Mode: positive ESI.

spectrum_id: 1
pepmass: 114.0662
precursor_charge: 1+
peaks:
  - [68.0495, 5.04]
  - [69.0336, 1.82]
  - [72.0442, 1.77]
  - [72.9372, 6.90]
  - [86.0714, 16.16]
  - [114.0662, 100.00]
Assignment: C4H8N3O+; most likely C4H7N3O as [M+H]+. No structure assigned. Retention time: 9.5 min.
Chance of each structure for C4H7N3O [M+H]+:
- Creatinine, CN1CC(=O)NC1=N, p=27%
- other, p=73%
Peaks:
- 114.0662: C4H8N3O+ precursor
- 86.0714: C3H8N3+ (CO lost)
- 72.0442: C3H6NO+ (CH2N2 lost)

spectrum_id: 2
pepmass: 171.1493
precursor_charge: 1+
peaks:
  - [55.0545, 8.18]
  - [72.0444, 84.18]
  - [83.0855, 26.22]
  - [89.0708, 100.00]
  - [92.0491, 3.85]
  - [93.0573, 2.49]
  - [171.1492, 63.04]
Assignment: C9H19N2O+; most likely C9H18N2O as [M+H]+. No structure assigned. Retention time: 9.3 min.
Chance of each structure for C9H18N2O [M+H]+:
- 3-Cyclohexyl-1,1-dimethylurea, CN(C)C(=O)NC1CCCCC1, p=28%
- other, p=72%
Peaks:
- 171.1492: C9H19N2O+ precursor
- 89.0708: C3H9N2O+ (C6H10 lost)
- 83.0855: C6H11+ (C3H8N2O lost)
- 72.0444: C3H6NO+ (C6H13N lost)
- 55.0545: C4H7+

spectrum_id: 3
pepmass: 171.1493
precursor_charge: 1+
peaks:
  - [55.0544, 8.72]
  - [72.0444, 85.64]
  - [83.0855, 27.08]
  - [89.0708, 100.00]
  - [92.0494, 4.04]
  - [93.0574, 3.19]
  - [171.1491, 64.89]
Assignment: C9H19N2O+; most likely C9H18N2O as [M+H]+. No structure assigned. Retention time: 9.4 min.
Chance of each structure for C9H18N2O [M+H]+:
- 3-Cyclohexyl-1,1-dimethylurea, CN(C)C(=O)NC1CCCCC1, p=28%
- other, p=72%
Peaks:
- 171.1491: C9H19N2O+ precursor
- 92.0494: C6H6N+ (C3H13NO lost)
- 89.0708: C3H9N2O+ (C6H10 lost)
- 83.0855: C6H11+ (C3H8N2O lost)
- 72.0444: C3H6NO+ (C6H13N lost)
- 55.0544: C4H7+

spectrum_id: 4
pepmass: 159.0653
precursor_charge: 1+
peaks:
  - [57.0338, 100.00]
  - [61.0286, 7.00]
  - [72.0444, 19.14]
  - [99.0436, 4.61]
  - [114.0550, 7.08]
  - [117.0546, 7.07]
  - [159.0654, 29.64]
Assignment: The ion is C7H11O4+. Retention time: 9.6 min.
Chance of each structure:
- Glyceryl diacetate, CC(=O)OCC(CO)OC(C)=O as [M+H-H2O]+, p=30%
- (3-acetyloxy-2-hydroxypropyl) acetate, CC(=O)OCC(O)COC(C)=O as [M+H-H2O]+, p=19%
- 2-acetyloxyprop-1-enyl acetate, CC(=O)OC=C(C)OC(C)=O as [M+H]+, p=5%
- other, p=46%
Peaks:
- 159.0654: C7H11O4+ precursor
- 117.0546: C5H9O3+ (C2H2O lost)
- 99.0436: C5H7O2+ (C2H4O2 lost)
- 61.0286: C2H5O2+ (C5H6O2 lost)
- 57.0338: C3H5O+

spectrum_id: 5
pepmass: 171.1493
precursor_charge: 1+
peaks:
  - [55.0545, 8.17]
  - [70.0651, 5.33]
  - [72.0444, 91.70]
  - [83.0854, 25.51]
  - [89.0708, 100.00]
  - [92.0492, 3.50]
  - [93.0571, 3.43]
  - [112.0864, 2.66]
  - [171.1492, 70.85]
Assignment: C9H19N2O+; most likely C9H18N2O as [M+H]+. No structure assigned. Retention time: 8.7 min.
Chance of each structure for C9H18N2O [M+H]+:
- 3-Cyclohexyl-1,1-dimethylurea, CN(C)C(=O)NC1CCCCC1, p=28%
- other, p=72%
Peaks:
- 171.1492: C9H19N2O+ precursor
- 89.0708: C3H9N2O+ (C6H10 lost)
- 83.0854: C6H11+ (C3H8N2O lost)
- 72.0444: C3H6NO+ (C6H13N lost)
- 70.0651: C4H8N+
- 55.0545: C4H7+

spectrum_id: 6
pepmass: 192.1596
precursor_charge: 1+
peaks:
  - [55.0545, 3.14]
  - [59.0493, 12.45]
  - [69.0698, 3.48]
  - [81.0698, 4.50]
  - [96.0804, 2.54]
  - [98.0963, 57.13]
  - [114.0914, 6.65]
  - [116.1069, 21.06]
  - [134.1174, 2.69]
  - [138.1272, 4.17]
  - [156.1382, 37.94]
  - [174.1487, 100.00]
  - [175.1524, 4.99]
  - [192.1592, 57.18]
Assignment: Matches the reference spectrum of Triisopropanolamine. Formula C9H21NO3, ion [M+H]+, structure CC(O)CN(CC(C)O)CC(C)O. Retention time: 8.5 min.
Peaks:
- 192.1592: C9H22NO3+ precursor
- 174.1487: C9H20NO2+ (H2O lost)
- 156.1382: C9H18NO+ (2 H2O lost)
- 138.1272: C9H16N+ (3 H2O lost)
- 116.1069: C6H14NO+ (C3H8O2 lost)
- 114.0914: C6H12NO+ (C3H10O2 lost)
- 98.0963: C6H12N+ (C3H10O3 lost)
- 96.0804: C6H10N+ (C3H12O3 lost)
- 81.0698: C6H9+
- 59.0493: C3H7O+

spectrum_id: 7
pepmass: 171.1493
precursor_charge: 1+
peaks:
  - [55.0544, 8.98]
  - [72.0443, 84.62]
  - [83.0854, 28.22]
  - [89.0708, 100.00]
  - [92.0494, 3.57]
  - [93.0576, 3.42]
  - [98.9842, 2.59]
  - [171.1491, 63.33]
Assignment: C9H19N2O+; most likely C9H18N2O as [M+H]+. No structure assigned. Retention time: 8.4 min.
Chance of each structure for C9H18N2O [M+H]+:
- 3-Cyclohexyl-1,1-dimethylurea, CN(C)C(=O)NC1CCCCC1, p=28%
- other, p=72%
Peaks:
- 171.1491: C9H19N2O+ precursor
- 89.0708: C3H9N2O+ (C6H10 lost)
- 83.0854: C6H11+ (C3H8N2O lost)
- 72.0443: C3H6NO+ (C6H13N lost)
- 55.0544: C4H7+

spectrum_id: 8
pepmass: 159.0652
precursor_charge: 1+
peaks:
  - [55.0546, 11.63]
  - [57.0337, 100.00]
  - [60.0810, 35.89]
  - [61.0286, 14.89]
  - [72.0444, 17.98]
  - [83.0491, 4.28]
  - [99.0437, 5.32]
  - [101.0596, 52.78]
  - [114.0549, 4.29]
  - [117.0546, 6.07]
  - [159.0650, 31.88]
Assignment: The ion is C7H11O4+. Retention time: 8.7 min.
Peaks:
- 159.0650: C7H11O4+ precursor
- 117.0546: C5H9O3+ (C2H2O lost)
- 101.0596: C5H9O2+ (C2H2O2 lost)
- 99.0437: C5H7O2+ (C2H4O2 lost)
- 83.0491: C5H7O+ (C2H4O3 lost)
- 61.0286: C2H5O2+ (C5H6O2 lost)
- 57.0337: C3H5O+
- 55.0546: C4H7+

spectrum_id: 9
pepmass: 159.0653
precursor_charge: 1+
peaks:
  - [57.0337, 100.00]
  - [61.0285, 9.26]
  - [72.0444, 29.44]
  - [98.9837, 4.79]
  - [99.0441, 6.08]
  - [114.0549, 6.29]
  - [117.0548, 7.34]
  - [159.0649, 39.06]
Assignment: The ion is C7H11O4+. Retention time: 9.9 min.
Chance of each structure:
- Glyceryl diacetate, CC(=O)OCC(CO)OC(C)=O as [M+H-H2O]+, p=30%
- (3-acetyloxy-2-hydroxypropyl) acetate, CC(=O)OCC(O)COC(C)=O as [M+H-H2O]+, p=19%
- 2-acetyloxyprop-1-enyl acetate, CC(=O)OC=C(C)OC(C)=O as [M+H]+, p=5%
- other, p=46%
Peaks:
- 159.0649: C7H11O4+ precursor
- 117.0548: C5H9O3+ (C2H2O lost)
- 99.0441: C5H7O2+ (C2H4O2 lost)
- 61.0285: C2H5O2+ (C5H6O2 lost)
- 57.0337: C3H5O+

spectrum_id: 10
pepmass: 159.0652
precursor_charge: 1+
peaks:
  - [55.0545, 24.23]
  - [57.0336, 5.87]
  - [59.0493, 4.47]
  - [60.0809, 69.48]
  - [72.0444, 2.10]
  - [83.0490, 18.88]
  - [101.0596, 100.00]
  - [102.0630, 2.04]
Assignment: The ion is C7H11O4+. Retention time: 8.3 min.
Peaks:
- 101.0596: C5H9O2+ (C2H2O2 lost)
- 83.0490: C5H7O+ (C2H4O3 lost)
- 59.0493: C3H7O+
- 57.0336: C3H5O+
- 55.0545: C4H7+

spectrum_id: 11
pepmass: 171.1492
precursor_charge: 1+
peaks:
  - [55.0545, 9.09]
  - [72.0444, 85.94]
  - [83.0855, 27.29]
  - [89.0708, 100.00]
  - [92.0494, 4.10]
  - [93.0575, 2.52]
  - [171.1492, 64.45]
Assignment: C9H19N2O+; most likely C9H18N2O as [M+H]+. No structure assigned. Retention time: 9.1 min.
Chance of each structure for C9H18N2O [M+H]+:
- 3-Cyclohexyl-1,1-dimethylurea, CN(C)C(=O)NC1CCCCC1, p=28%
- other, p=72%
Peaks:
- 171.1492: C9H19N2O+ precursor
- 92.0494: C6H6N+ (C3H13NO lost)
- 89.0708: C3H9N2O+ (C6H10 lost)
- 83.0855: C6H11+ (C3H8N2O lost)
- 72.0444: C3H6NO+ (C6H13N lost)
- 55.0545: C4H7+

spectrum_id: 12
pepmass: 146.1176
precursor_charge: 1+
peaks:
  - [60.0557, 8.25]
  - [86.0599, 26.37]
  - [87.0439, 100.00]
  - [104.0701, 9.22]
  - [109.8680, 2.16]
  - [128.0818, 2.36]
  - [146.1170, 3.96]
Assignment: The ion is C7H16NO2+. Retention time: 8.3 min.
Peaks:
- 146.1170: C7H16NO2+ precursor
- 104.0701: C4H10NO2+ (C3H6 lost)
- 87.0439: C4H7O2+ (C3H9N lost)
- 86.0599: C4H8NO+ (C3H8O lost)

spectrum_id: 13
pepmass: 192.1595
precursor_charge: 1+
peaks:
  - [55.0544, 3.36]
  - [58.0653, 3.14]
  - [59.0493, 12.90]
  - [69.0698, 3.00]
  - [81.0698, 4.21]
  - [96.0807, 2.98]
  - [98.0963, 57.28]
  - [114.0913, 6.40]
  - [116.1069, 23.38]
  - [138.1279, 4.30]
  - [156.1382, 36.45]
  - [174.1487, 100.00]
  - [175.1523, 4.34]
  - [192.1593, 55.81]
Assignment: Level 2: Triisopropanolamine | C9H21NO3 | [M+H]+ | CC(O)CN(CC(C)O)CC(C)O. Retention time: 8.3 min.
Peaks:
- 192.1593: C9H22NO3+ precursor
- 174.1487: C9H20NO2+ (H2O lost)
- 156.1382: C9H18NO+ (2 H2O lost)
- 138.1279: C9H16N+ (3 H2O lost)
- 116.1069: C6H14NO+ (C3H8O2 lost)
- 114.0913: C6H12NO+ (C3H10O2 lost)
- 98.0963: C6H12N+ (C3H10O3 lost)
- 96.0807: C6H10N+ (C3H12O3 lost)
- 81.0698: C6H9+
- 59.0493: C3H7O+

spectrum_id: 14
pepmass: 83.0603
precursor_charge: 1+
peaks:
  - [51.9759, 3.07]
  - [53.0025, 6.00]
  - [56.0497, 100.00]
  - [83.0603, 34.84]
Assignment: C4H7N2+; most likely C4H6N2 as [M+H]+. No structure assigned. Likely class: Azoles. Retention time: 9.7 min.
Chance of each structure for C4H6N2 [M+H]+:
- Fomepizole, Cc1cn[nH]c1, p=47%
- 1-Methylimidazole, Cn1ccnc1, p=8%
- 4-methylimidazole, Cc1cnc[nH]1, p=6%
- other, p=39%
Peaks:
- 83.0603: C4H7N2+ precursor
- 56.0497: C3H6N+ (HCN lost)

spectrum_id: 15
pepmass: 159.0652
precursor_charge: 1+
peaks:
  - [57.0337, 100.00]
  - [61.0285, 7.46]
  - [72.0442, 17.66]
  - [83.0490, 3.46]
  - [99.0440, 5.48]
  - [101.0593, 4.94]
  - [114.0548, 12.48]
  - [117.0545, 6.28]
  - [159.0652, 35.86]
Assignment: The ion is C7H11O4+. Retention time: 9.0 min.
Chance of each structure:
- Glyceryl diacetate, CC(=O)OCC(CO)OC(C)=O as [M+H-H2O]+, p=30%
- (3-acetyloxy-2-hydroxypropyl) acetate, CC(=O)OCC(O)COC(C)=O as [M+H-H2O]+, p=19%
- 2-acetyloxyprop-1-enyl acetate, CC(=O)OC=C(C)OC(C)=O as [M+H]+, p=5%
- other, p=46%
Peaks:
- 159.0652: C7H11O4+ precursor
- 117.0545: C5H9O3+ (C2H2O lost)
- 101.0593: C5H9O2+ (C2H2O2 lost)
- 99.0440: C5H7O2+ (C2H4O2 lost)
- 61.0285: C2H5O2+ (C5H6O2 lost)
- 57.0337: C3H5O+

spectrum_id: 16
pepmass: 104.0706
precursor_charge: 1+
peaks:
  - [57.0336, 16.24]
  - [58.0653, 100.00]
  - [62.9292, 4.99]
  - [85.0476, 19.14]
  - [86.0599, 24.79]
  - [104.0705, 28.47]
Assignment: C4H10NO2+; most likely C4H9NO2 as [M+H]+. No structure assigned. Retention time: 9.7 min.
Chance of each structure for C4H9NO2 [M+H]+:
- 2-(dimethylamino)-2-hydroxyacetaldehyde, CN(C)C(O)C=O, p=6%
- 3-aminoisobutanoic acid, CC(CN)C(=O)O, p=5%
- 1-amino-1-hydroxybutan-2-one, CCC(=O)C(N)O, p=5%
- Dimethylglycine, CN(C)CC(=O)O, p=3%
- other, p=81%
Peaks:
- 104.0705: C4H10NO2+ precursor
- 86.0599: C4H8NO+ (H2O lost)
- 58.0653: C3H8N+ (CH2O2 lost)
- 57.0336: C3H5O+ (CH5NO lost)

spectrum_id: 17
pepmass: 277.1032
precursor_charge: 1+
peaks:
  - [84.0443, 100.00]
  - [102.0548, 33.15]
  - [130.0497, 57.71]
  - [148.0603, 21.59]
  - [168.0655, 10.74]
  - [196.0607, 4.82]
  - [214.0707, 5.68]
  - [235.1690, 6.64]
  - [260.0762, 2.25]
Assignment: [M+H]+, C10H16N2O7, NC(CCC(=O)NC(CCC(=O)O)C(=O)O)C(=O)O, .gamma.-Glutamyl-L-glutamic Acid [level 2]. Belongs to Carboxylic acids and derivatives. Retention time: 9.4 min.
Peaks:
- 260.0762: C10H14NO7+ (NH3 lost)
- 214.0707: C9H12NO5+ (CH5NO2 lost)
- 196.0607: C9H10NO4+ (CH7NO3 lost)
- 168.0655: C8H10NO3+
- 148.0603: C5H10NO4+
- 130.0497: C5H8NO3+
- 102.0548: C4H8NO2+
- 84.0443: C4H6NO+

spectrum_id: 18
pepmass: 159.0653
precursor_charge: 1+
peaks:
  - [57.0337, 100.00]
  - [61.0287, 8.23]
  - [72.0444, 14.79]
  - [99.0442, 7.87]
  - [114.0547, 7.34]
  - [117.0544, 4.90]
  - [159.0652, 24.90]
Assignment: The ion is C7H11O4+. Retention time: 9.4 min.
Chance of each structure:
- Glyceryl diacetate, CC(=O)OCC(CO)OC(C)=O as [M+H-H2O]+, p=30%
- (3-acetyloxy-2-hydroxypropyl) acetate, CC(=O)OCC(O)COC(C)=O as [M+H-H2O]+, p=19%
- 2-acetyloxyprop-1-enyl acetate, CC(=O)OC=C(C)OC(C)=O as [M+H]+, p=5%
- other, p=46%
Peaks:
- 159.0652: C7H11O4+ precursor
- 117.0544: C5H9O3+ (C2H2O lost)
- 99.0442: C5H7O2+ (C2H4O2 lost)
- 61.0287: C2H5O2+ (C5H6O2 lost)
- 57.0337: C3H5O+

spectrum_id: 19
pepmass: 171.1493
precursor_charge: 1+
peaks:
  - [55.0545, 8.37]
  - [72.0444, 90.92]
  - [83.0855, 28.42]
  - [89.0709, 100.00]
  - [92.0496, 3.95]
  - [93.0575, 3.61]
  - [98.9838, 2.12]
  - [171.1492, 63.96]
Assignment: C9H19N2O+; most likely C9H18N2O as [M+H]+. No structure assigned. Retention time: 9.6 min.
Chance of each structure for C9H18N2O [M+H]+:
- 3-Cyclohexyl-1,1-dimethylurea, CN(C)C(=O)NC1CCCCC1, p=28%
- other, p=72%
Peaks:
- 171.1492: C9H19N2O+ precursor
- 89.0709: C3H9N2O+ (C6H10 lost)
- 83.0855: C6H11+ (C3H8N2O lost)
- 72.0444: C3H6NO+ (C6H13N lost)
- 55.0545: C4H7+

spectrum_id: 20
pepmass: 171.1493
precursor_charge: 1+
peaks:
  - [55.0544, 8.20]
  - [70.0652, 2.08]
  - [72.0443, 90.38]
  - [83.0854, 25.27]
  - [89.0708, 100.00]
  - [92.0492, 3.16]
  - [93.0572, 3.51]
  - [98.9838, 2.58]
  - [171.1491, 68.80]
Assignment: C9H19N2O+; most likely C9H18N2O as [M+H]+. No structure assigned. Retention time: 8.6 min.
Chance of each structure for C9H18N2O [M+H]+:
- 3-Cyclohexyl-1,1-dimethylurea, CN(C)C(=O)NC1CCCCC1, p=28%
- other, p=72%
Peaks:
- 171.1491: C9H19N2O+ precursor
- 89.0708: C3H9N2O+ (C6H10 lost)
- 83.0854: C6H11+ (C3H8N2O lost)
- 72.0443: C3H6NO+ (C6H13N lost)
- 55.0544: C4H7+

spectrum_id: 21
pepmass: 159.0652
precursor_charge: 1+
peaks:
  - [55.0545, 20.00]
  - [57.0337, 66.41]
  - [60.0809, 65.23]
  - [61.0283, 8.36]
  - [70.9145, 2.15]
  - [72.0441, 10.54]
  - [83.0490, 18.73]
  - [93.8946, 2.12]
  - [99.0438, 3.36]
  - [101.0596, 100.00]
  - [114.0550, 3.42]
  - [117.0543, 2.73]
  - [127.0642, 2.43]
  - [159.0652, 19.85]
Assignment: The ion is C7H11O4+. Retention time: 8.5 min.
Peaks:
- 159.0652: C7H11O4+ precursor
- 101.0596: C5H9O2+ (C2H2O2 lost)
- 83.0490: C5H7O+ (C2H4O3 lost)
- 61.0283: C2H5O2+ (C5H6O2 lost)
- 57.0337: C3H5O+
- 55.0545: C4H7+

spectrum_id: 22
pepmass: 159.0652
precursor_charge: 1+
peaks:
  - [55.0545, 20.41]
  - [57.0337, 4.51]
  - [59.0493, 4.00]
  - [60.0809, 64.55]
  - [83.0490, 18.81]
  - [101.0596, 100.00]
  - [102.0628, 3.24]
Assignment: The ion is C7H11O4+. Retention time: 8.5 min.
Peaks:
- 101.0596: C5H9O2+ (C2H2O2 lost)
- 83.0490: C5H7O+ (C2H4O3 lost)
- 57.0337: C3H5O+
- 55.0545: C4H7+

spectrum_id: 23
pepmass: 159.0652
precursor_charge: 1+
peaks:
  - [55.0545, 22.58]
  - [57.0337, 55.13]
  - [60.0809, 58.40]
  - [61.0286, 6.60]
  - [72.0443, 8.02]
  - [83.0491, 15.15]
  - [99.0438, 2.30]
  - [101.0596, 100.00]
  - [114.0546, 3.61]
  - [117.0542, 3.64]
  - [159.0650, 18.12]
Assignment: The ion is C7H11O4+. Retention time: 8.3 min.
Peaks:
- 159.0650: C7H11O4+ precursor
- 101.0596: C5H9O2+ (C2H2O2 lost)
- 83.0491: C5H7O+ (C2H4O3 lost)
- 61.0286: C2H5O2+ (C5H6O2 lost)
- 57.0337: C3H5O+
- 55.0545: C4H7+

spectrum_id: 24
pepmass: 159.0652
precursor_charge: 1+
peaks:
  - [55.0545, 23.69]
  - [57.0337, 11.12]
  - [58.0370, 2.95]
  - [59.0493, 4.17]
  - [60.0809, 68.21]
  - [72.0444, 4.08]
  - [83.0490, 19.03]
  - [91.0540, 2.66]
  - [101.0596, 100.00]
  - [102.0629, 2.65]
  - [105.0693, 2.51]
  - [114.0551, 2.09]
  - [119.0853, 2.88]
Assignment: The ion is C7H11O4+. Retention time: 8.7 min.
Peaks:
- 101.0596: C5H9O2+ (C2H2O2 lost)
- 83.0490: C5H7O+ (C2H4O3 lost)
- 59.0493: C3H7O+
- 57.0337: C3H5O+
- 55.0545: C4H7+

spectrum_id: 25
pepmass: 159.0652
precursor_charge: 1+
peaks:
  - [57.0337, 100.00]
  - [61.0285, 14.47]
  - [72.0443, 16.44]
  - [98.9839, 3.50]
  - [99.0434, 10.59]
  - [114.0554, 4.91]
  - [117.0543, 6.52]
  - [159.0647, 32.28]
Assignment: The ion is C7H11O4+. Retention time: 9.7 min.
Chance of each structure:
- Glyceryl diacetate, CC(=O)OCC(CO)OC(C)=O as [M+H-H2O]+, p=30%
- (3-acetyloxy-2-hydroxypropyl) acetate, CC(=O)OCC(O)COC(C)=O as [M+H-H2O]+, p=19%
- 2-acetyloxyprop-1-enyl acetate, CC(=O)OC=C(C)OC(C)=O as [M+H]+, p=5%
- other, p=46%
Peaks:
- 159.0647: C7H11O4+ precursor
- 117.0543: C5H9O3+ (C2H2O lost)
- 99.0434: C5H7O2+ (C2H4O2 lost)
- 61.0285: C2H5O2+ (C5H6O2 lost)
- 57.0337: C3H5O+

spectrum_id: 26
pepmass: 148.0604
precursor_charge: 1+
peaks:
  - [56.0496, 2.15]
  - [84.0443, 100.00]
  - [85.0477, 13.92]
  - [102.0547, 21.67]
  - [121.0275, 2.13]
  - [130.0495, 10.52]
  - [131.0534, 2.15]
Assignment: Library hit: glutamic acid; C5H9NO4; [M+H]+; O=C(O)CCC(N)C(=O)O. Belongs to Organic acids and derivatives / Carboxylic acids and derivatives. Retention time: 9.7 min.
Peaks:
- 130.0495: C5H8NO3+ (H2O lost)
- 102.0547: C4H8NO2+ (CH2O2 lost)
- 84.0443: C4H6NO+ (CH2O2 + H2O lost)
- 56.0496: C3H6N+ (C2H4O4 lost)

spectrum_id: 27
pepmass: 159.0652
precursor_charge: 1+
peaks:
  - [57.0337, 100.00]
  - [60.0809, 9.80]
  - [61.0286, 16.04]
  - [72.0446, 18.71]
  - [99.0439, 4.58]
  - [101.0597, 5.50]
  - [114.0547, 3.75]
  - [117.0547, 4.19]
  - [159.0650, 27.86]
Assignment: The ion is C7H11O4+. Retention time: 8.9 min.
Chance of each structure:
- Glyceryl diacetate, CC(=O)OCC(CO)OC(C)=O as [M+H-H2O]+, p=30%
- (3-acetyloxy-2-hydroxypropyl) acetate, CC(=O)OCC(O)COC(C)=O as [M+H-H2O]+, p=19%
- 2-acetyloxyprop-1-enyl acetate, CC(=O)OC=C(C)OC(C)=O as [M+H]+, p=5%
- other, p=46%
Peaks:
- 159.0650: C7H11O4+ precursor
- 117.0547: C5H9O3+ (C2H2O lost)
- 101.0597: C5H9O2+ (C2H2O2 lost)
- 99.0439: C5H7O2+ (C2H4O2 lost)
- 61.0286: C2H5O2+ (C5H6O2 lost)
- 57.0337: C3H5O+

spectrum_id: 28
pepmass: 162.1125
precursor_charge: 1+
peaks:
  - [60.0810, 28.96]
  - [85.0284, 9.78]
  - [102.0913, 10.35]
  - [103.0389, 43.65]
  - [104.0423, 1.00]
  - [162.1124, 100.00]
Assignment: The ion is C7H16NO3+. Retention time: 9.8 min.
Peaks:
- 162.1124: C7H16NO3+ precursor
- 103.0389: C4H7O3+ (C3H9N lost)
- 102.0913: C5H12NO+ (C2H4O2 lost)
- 85.0284: C4H5O2+ (C3H11NO lost)
- 60.0810: C3H10N+

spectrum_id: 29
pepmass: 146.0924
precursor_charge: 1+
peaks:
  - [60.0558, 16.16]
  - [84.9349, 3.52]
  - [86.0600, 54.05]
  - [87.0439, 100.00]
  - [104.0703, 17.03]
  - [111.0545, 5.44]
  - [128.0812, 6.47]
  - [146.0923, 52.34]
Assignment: [M+H]+, C5H11N3O2, N=C(N)NCCCC(=O)O, 4-guanidinobutanoic acid [level 2]. Belongs to Organic acids and derivatives / Carboxylic acids and derivatives. Retention time: 8.6 min.
Peaks:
- 146.0923: C5H12N3O2+ precursor
- 128.0812: C5H10N3O+ (H2O lost)
- 111.0545: C5H7N2O+ (H2O + NH3 lost)
- 104.0703: C4H10NO2+ (CH2N2 lost)
- 87.0439: C4H7O2+ (CH5N3 lost)
- 86.0600: C4H8NO+ (CH4N2O lost)

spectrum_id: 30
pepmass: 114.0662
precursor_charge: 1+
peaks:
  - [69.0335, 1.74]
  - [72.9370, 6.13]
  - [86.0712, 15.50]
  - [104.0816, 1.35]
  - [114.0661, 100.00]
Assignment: C4H8N3O+; most likely C4H7N3O as [M+H]+. No structure assigned. Retention time: 9.7 min.
Chance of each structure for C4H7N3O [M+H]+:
- Creatinine, Cn1cc(O)nc1N, p=15%
- other, p=85%
Peaks:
- 114.0661: C4H8N3O+ precursor
- 86.0712: C3H8N3+ (CO lost)

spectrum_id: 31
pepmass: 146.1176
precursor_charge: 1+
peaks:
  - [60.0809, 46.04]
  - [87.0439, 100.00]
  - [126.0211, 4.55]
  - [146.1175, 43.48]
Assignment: The ion is C7H16NO2+. Retention time: 9.3 min.
Peaks:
- 146.1175: C7H16NO2+ precursor
- 87.0439: C4H7O2+ (C3H9N lost)
- 60.0809: C3H10N+ (C4H6O2 lost)

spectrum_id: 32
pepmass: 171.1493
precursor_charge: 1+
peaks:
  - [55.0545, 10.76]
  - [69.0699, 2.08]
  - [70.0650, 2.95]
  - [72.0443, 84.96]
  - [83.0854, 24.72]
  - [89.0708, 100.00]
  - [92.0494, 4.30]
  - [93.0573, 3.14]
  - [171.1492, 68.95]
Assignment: C9H19N2O+; most likely C9H18N2O as [M+H]+. No structure assigned. Retention time: 8.9 min.
Chance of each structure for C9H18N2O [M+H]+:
- 3-Cyclohexyl-1,1-dimethylurea, CN(C)C(=O)NC1CCCCC1, p=28%
- other, p=72%
Peaks:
- 171.1492: C9H19N2O+ precursor
- 92.0494: C6H6N+ (C3H13NO lost)
- 89.0708: C3H9N2O+ (C6H10 lost)
- 83.0854: C6H11+ (C3H8N2O lost)
- 72.0443: C3H6NO+ (C6H13N lost)
- 55.0545: C4H7+

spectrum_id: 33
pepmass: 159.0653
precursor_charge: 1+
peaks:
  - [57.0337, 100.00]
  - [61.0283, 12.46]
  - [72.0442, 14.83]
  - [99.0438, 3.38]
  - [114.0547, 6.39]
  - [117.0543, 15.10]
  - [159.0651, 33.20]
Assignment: The ion is C7H11O4+. Retention time: 9.2 min.
Chance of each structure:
- Glyceryl diacetate, CC(=O)OCC(CO)OC(C)=O as [M+H-H2O]+, p=30%
- (3-acetyloxy-2-hydroxypropyl) acetate, CC(=O)OCC(O)COC(C)=O as [M+H-H2O]+, p=19%
- 2-acetyloxyprop-1-enyl acetate, CC(=O)OC=C(C)OC(C)=O as [M+H]+, p=5%
- other, p=46%
Peaks:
- 159.0651: C7H11O4+ precursor
- 117.0543: C5H9O3+ (C2H2O lost)
- 61.0283: C2H5O2+ (C5H6O2 lost)
- 57.0337: C3H5O+

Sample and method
Organism: Mus musculus
Study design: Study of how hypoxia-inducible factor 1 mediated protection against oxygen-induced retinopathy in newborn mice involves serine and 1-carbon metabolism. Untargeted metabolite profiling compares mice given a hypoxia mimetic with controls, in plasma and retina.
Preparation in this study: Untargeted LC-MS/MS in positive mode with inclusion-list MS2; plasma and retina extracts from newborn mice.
Run details: material: retina; method: positive mode LC-MS/MS
Data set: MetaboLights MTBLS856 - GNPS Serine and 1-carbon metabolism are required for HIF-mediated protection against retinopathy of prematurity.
